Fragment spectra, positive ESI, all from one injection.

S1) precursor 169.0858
67.0551 31
79.0550 51 C6H7+
81.0706 355 C6H9+
85.0655 43 C5H9O+
93.0704 97 C7H9+
95.0861 98 C7H11+
99.0810 36
107.0860 151 C8H11+
109.0652 999 C7H9O+
109.1017 98
111.0445 299 C6H7O2+
111.0808 55 C7H11O+
121.0653 43 C8H9O+
123.0807 453 C8H11O+
123.1171 82
125.0600 48 C7H9O2+
127.0758 75 C7H11O2+
133.1015 74
141.0913 45 C8H13O2+
151.0756 80 C9H11O2+
151.1120 78
169.0864 216 C9H13O3+ (precursor)
Interpretation: C9H13O3+; most likely C9H12O3 as [M+H]+. No structure assigned. Confidence 0.79. RT 625 s.
Possible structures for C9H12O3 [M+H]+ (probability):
- 3-methyl-2-(3-oxobutyl)-2H-furan-5-one, CC(=O)CCC1OC(=O)C=C1C (0.13)
- 3,5-dimethyl-5-(2-oxopropyl)furan-2-one, CC(=O)CC1(C)C=C(C)C(=O)O1 (0.05)
- CC(=O)CCC1=C(C)COC1=O (in silico) (0.04)
- something else (0.78)

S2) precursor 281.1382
79.0550 293 C6H7+
81.0706 253 C6H9+
91.0550 260 C7H7+
93.0705 322 C7H9+
95.0862 404 C7H11+
97.0655 318 C6H9O+
107.0861 293 C8H11+
109.0653 497 C7H9O+
111.0444 224 C6H7O2+
119.0859 224 C9H11+
121.0654 262 C8H9O+
121.1017 256 C9H13+
123.0446 281 C7H7O2+
123.0808 394 C8H11O+
135.0807 346 C9H11O+
139.0755 255
149.0964 321
161.0965 248 C11H13O+
171.1169 312 C13H15+
175.1119 251 C12H15O+
189.1279 249 C13H17O+
199.1122 799 C14H15O+
203.1068 219 C13H15O2+
217.1226 632 C14H17O2+
227.1073 354 C15H15O2+
245.1178 494 C15H17O3+
263.1284 359 C15H19O4+
281.1372 999 C15H21O5+ (precursor)
Interpretation: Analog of Verrucarol (CC1=CC2OC3CC(O)C(C)(C2(CO)CC1)C31CO1); mass difference +13.9793, +O -H2. (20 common, 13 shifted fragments) Ion C15H21O5+, neutral C15H20O5. The scaffold is a hypothesis. RT 626 s.

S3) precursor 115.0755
55.0552 138 C4H7+
57.0345 50 C3H5O+
59.0501 82 C3H7O+
69.0344 34
69.0707 999 C5H9+
70.0660 66
73.0656 137 C4H9O+
79.0550 30
93.0372 33
97.0290 39
97.0654 292 C6H9O+
115.0758 192 C6H11O2+ (precursor)
Interpretation: C6H11O2+; most likely C6H10O2 as [M+H]+. No structure assigned. Class: Lactones. Confidence 0.99. RT 625 s.

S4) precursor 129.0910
55.0188 59 C3H3O+
55.0552 561 C4H7+
57.0345 44 C3H5O+
57.0708 43 C4H9+
59.0501 111 C3H7O+
67.0551 30
69.0344 37
69.0707 999 C5H9+
71.0500 231 C4H7O+
73.0656 62 C4H9O+
83.0498 160 C5H7O+
83.0862 960 C6H11+
84.0451 86
87.0448 32
87.0811 76 C5H11O+
93.0704 68 C7H9+
101.0602 78 C5H9O2+
111.0445 138
111.0809 294 C7H11O+
111.1172 46
129.0913 146 C7H13O2+ (precursor)
Interpretation: C7H13O2+; most likely C7H12O2 as [M+H]+. No structure assigned. Confidence 0.90. RT 626 s.

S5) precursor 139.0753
55.0187 17 C3H3O+
55.0552 46 C4H7+
57.0344 14 C3H5O+
67.0551 32 C5H7+
69.0342 34 C4H5O+
69.0707 73 C5H9+
77.0393 13 C6H5+
79.0549 49 C6H7+
81.0342 17 C5H5O+
81.0705 55 C6H9+
83.0498 92 C5H7O+
83.0861 42 C6H11+
84.9603 15
91.0548 42 C7H7+
93.0704 199 C7H9+
95.0497 176 C6H7O+
95.0861 80 C7H11+
97.0653 139 C6H9O+
97.1016 14
103.0546 21 C8H7+
105.0454 19
111.0446 40 C6H7O2+
111.0808 55 C7H11O+
121.0288 80
121.0399 30
121.0651 100 C8H9O+
121.1016 103
139.0756 999 C8H11O2+ (precursor)
Interpretation: Ion formula C8H11O2+; adduct and structure open. Confidence 1.00. RT 625 s.

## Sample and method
Organism: Mus musculus
Acquired on: Q-Exactive
Study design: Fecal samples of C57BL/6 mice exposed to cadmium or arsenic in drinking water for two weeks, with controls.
Material: feces
Strain: C57BL/6
Time: 2 weeks exposure
Medium: drinking water
Method: nanoLC Q-Exactive positive DDA
Project: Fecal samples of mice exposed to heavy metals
